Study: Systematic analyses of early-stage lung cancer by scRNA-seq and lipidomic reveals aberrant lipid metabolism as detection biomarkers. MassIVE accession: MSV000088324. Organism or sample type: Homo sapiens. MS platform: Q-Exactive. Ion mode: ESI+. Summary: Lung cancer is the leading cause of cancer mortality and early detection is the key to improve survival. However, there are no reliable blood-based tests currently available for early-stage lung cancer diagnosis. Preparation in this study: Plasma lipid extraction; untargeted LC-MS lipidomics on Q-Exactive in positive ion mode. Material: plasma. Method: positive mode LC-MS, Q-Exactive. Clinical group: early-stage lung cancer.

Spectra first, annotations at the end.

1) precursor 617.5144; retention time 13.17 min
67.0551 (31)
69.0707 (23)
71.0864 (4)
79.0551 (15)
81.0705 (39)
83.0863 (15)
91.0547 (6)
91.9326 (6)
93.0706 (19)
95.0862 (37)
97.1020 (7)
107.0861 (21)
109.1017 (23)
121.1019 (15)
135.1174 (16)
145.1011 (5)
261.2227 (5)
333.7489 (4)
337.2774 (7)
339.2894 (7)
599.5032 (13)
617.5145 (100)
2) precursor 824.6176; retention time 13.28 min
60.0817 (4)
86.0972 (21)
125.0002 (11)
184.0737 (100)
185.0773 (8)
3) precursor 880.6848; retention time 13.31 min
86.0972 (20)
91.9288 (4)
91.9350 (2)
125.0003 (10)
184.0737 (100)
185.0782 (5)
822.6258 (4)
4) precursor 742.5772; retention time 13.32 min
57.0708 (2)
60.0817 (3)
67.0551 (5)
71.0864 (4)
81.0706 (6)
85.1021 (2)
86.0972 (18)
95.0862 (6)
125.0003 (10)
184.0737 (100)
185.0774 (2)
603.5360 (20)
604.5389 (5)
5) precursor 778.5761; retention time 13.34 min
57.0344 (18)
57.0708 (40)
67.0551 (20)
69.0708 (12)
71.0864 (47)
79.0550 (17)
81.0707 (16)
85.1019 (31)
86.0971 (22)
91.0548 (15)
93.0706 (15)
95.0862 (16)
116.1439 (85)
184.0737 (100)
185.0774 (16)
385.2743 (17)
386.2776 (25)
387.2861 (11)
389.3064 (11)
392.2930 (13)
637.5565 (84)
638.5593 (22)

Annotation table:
1 (617.5144): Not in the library, but it fragments like DG 36:2 offset by -4.0313 = -H4. 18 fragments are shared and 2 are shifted. That gives C39H68O5 ([M+H]+). Most simply four fewer hydrogens (two more double bonds or rings), position undetermined. The link is tentative.
Peak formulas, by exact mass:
m/z 67.0551 C5H7+
m/z 69.0707 C5H9+
m/z 71.0864 C5H11+
m/z 79.0551 C6H7+
m/z 81.0705 C6H9+
m/z 83.0863 C6H11+
m/z 91.0547 C7H7+
m/z 93.0706 C7H9+
m/z 95.0862 C7H11+
m/z 97.1020 C7H13+
m/z 107.0861 C8H11+
m/z 109.1017 C8H13+
m/z 121.1019 C9H13+
m/z 135.1174 C10H15+
m/z 145.1011 C11H13+
m/z 617.5145 precursor
2 (824.6176): Composition C47H87NO8P+; not identified further.
Peak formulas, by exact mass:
m/z 86.0972 C5H12N+
m/z 125.0002 C2H6O4P+
m/z 184.0737 C5H15NO4P+
3 (880.6848): Composition C51H95NO8P+; not identified further.
Peak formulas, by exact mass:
m/z 86.0972 C5H12N+
m/z 125.0003 C2H6O4P+
m/z 184.0737 C5H15NO4P+
4 (742.5772): [M+H]+ of PC O-34:3, C42H80NO7P (rule-based lipid annotation). Sum composition; the individual chains are not resolved.
Peak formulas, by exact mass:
m/z 67.0551 C5H7+
m/z 81.0706 C6H9+
m/z 86.0972 C5H12N+
m/z 95.0862 C7H11+
m/z 125.0003 C2H6O4P+
m/z 184.0737 C5H15NO4P+
m/z 603.5360 C39H71O4+ (loss of C3H10NO3P)
5 (778.5761): Best ion formula, uncertain: C45H81NO7P+.
Peak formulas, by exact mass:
m/z 57.0344 C3H5O+
m/z 57.0708 C4H9+
m/z 67.0551 C5H7+
m/z 69.0708 C5H9+
m/z 71.0864 C5H11+
m/z 79.0550 C6H7+
m/z 81.0707 C6H9+
m/z 85.1019 C6H13+
m/z 86.0971 C5H12N+
m/z 91.0548 C7H7+
m/z 93.0706 C7H9+
m/z 95.0862 C7H11+
m/z 116.1439 C7H18N+
m/z 184.0737 C5H15NO4P+
m/z 389.3064 C25H41O3+
m/z 392.2930 C20H43NO4P+
